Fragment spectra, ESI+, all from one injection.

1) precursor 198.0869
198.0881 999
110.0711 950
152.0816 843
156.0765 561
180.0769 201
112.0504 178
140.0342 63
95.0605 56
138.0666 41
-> Level 2: N-Acetylhistidine | C8H11N3O3 | [M+H]+ | CC(=O)NC(Cc1cnc[nH]1)C(=O)O. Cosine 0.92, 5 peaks. tR 130 s.
Peaks:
- 95.0605 C5H7N2+
- 110.0711 C5H8N3+ histidine immonium
- 152.0816 C7H10N3O+ (loss of CH2O2)
- 156.0765 C6H10N3O2+ (loss of C2H2O)
- 180.0769 C8H10N3O2+ (loss of H2O)
- 198.0881 C8H12N3O3+ precursor

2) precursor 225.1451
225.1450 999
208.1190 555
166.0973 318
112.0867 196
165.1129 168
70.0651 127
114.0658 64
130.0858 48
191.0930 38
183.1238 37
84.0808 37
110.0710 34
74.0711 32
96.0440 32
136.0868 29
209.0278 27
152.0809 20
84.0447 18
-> Ion C9H17N6O+, likely [M+H]+ of C9H16N6O; structure open. tR 131 s.
Peaks:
- 70.0651 C4H8N+
- 84.0808 C5H10N+
- 96.0440 C5H6NO+
- 110.0710 C5H8N3+
- 112.0867 C5H10N3+
- 114.0658 C4H8N3O+
- 136.0868 C7H10N3+ (loss of C2H7N3O)
- 165.1129 C8H13N4+ (loss of CH4N2O)
- 166.0973 C8H12N3O+ (loss of CH5N3)
- 183.1238 C8H15N4O+ (loss of CH2N2)
- 208.1190 C9H14N5O+ (loss of NH3)
- 225.1450 C9H17N6O+ precursor
Possible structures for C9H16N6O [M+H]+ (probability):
- 12,12-Dideoxydecarbamoylsaxitoxin, N=C1NC2C(CO)NC(=N)N3CCCC23N1 0.10
- CC1NC(=N)N2CCC(O)C23NC(=N)NC13 0.07
- CN1C(=N)NC(=O)C1=CCCCNC(=N)N (in silico) 0.05
- none of these 0.78

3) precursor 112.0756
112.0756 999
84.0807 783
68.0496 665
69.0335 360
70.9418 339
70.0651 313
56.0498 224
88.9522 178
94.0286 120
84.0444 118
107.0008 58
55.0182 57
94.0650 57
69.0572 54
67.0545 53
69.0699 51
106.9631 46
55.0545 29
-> The ion is C6H10NO+. Possibly formed in the source. tR 133 s.
Peaks:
- 55.0182 C3H3O+ (loss of C3H7N)
- 56.0498 C3H6N+ (loss of C3H4O)
- 67.0545 C5H7+ (loss of CH3NO)
- 68.0496 C4H6N+ (loss of C2H4O)
- 69.0335 C4H5O+ (loss of C2H5N)
- 69.0699 C5H9+ (loss of HNCO)
- 70.0651 C4H8N+ (loss of C2H2O)
- 84.0444 C4H6NO+ (loss of C2H4)
- 84.0807 C5H10N+ (loss of CO)
- 94.0650 C6H8N+ (loss of H2O)
- 112.0756 C6H10NO+ precursor

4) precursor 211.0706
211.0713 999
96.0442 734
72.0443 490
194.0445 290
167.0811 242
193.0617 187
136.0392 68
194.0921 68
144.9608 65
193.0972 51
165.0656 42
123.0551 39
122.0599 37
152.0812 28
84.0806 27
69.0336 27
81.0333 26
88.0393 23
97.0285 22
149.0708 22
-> The ion is C9H11N2O4+. tR 129 s.
Peaks:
- 72.0443 C3H6NO+
- 96.0442 C5H6NO+
- 122.0599 C7H8NO+ (loss of C2H3NO3)
- 123.0551 C6H7N2O+ (loss of C3H4O3)
- 136.0392 C7H6NO2+ (loss of C2H5NO2)
- 165.0656 C8H9N2O2+ (loss of CH2O2)
- 167.0811 C8H11N2O2+ (loss of CO2)
- 194.0445 C9H8NO4+ (loss of NH3)
- 211.0713 C9H11N2O4+ precursor

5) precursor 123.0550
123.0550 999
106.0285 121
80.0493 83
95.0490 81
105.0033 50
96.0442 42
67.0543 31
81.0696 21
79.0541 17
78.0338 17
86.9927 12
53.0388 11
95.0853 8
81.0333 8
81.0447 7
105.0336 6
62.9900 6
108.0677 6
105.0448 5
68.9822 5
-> Ion C6H7N2O+, likely [M+H]+ of C6H6N2O; structure open. tR 130 s.
Peaks:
- 53.0388 C4H5+ (loss of C2H2N2O)
- 67.0543 C5H7+ (loss of CN2O)
- 78.0338 C5H4N+ (loss of CH3NO)
- 80.0493 C5H6N+ (loss of HNCO)
- 81.0333 C5H5O+ (loss of CH2N2)
- 81.0447 C4H5N2+ (loss of C2H2O)
- 96.0442 C5H6NO+ (loss of HCN)
- 105.0448 C6H5N2+ (loss of H2O)
- 106.0285 C6H4NO+ (loss of NH3)
- 123.0550 C6H7N2O+ precursor
Possible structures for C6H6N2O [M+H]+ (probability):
- Nicotinamide, NC(=O)c1cccnc1 0.41
- 2-amino-4-iminocyclohexa-2,5-dien-1-one, N=C1C=CC(=O)C(N)=C1 0.09
- 3-amino-4-iminocyclohexa-2,5-dien-1-one, N=C1C=CC(=O)C=C1N 0.07
- Isonicotinamide, NC(=O)c1ccncc1 0.06
- none of these 0.37

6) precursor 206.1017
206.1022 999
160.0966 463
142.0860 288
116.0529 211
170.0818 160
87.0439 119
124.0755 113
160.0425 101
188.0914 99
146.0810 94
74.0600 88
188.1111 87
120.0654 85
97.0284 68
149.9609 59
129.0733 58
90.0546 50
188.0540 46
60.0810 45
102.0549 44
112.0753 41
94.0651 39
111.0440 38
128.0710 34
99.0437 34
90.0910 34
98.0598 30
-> Ion C8H16NO5+, likely [M+H]+ of C8H15NO5; structure open. Likely class: Carboxylic acids and derivatives. tR 121 s.
Peaks:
- 60.0810 C3H10N+
- 74.0600 C3H8NO+
- 87.0439 C4H7O2+
- 90.0546 C3H8NO2+
- 90.0910 C4H12NO+
- 94.0651 C6H8N+
- 97.0284 C5H5O2+
- 98.0598 C5H8NO+
- 99.0437 C5H7O2+
- 102.0549 C4H8NO2+
- 111.0440 C6H7O2+ (loss of C2H9NO3)
- 112.0753 C6H10NO+ (loss of C2H6O4)
- 120.0654 C4H10NO3+ (loss of C4H6O2)
- 124.0755 C7H10NO+ (loss of CH6O4)
- 128.0710 C6H10NO2+ (loss of C2H6O3)
- 142.0860 C7H12NO2+ (loss of CH2O2 + H2O)
- 146.0810 C6H12NO3+ (loss of C2H4O2)
- 160.0966 C7H14NO3+ (loss of CH2O2)
- 170.0818 C8H12NO3+ (loss of 2 H2O)
- 188.0914 C8H14NO4+ (loss of H2O)
- 206.1022 C8H16NO5+ precursor
Possible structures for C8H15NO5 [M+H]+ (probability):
- O=C(O)CCCNC(CCO)C(=O)O (in silico) 0.05
- CC(O)C(NCCCC(=O)O)C(=O)O (in silico) 0.05
- none of these 0.90

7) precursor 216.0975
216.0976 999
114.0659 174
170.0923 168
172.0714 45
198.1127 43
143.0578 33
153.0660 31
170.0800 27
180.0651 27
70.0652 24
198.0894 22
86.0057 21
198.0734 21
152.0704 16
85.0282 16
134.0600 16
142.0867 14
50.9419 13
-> Ion C8H14N3O4+, likely [M+H]+ of C8H13N3O4; structure open. Likely class: Carboxylic acids and derivatives. tR 132 s.
Peaks:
- 70.0652 C4H8N+
- 85.0282 C4H5O2+
- 114.0659 C4H8N3O+
- 142.0867 C7H12NO2+ (loss of CH2N2O2)
- 153.0660 C7H9N2O2+ (loss of CH5NO2)
- 170.0923 C7H12N3O2+ (loss of CH2O2)
- 172.0714 C6H10N3O3+ (loss of C2H4O)
- 216.0976 C8H14N3O4+ precursor

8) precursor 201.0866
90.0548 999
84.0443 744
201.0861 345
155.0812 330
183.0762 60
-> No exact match. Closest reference: Pyroglutamylglycine, O=C(O)CNC(=O)C1CCC(=O)N1 ([M+H]+ 187.0713), shifted by +14.0157 (+CH2). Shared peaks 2, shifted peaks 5. So [M+H]+ of C8H12N2O4. The formula is firmer than the structure. tR 122 s.
Peaks:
- 84.0443 C4H6NO+
- 90.0548 C3H8NO2+
- 155.0812 C7H11N2O2+ (loss of CH2O2)
- 183.0762 C8H11N2O3+ (loss of H2O)
- 201.0861 C8H13N2O4+ precursor

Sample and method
Species: Homo sapiens
This injection: extract: wet; treatment: omnivore diet; material: stool; method: LC-MS/MS positive, data-dependent MS2 setting IE2
Project: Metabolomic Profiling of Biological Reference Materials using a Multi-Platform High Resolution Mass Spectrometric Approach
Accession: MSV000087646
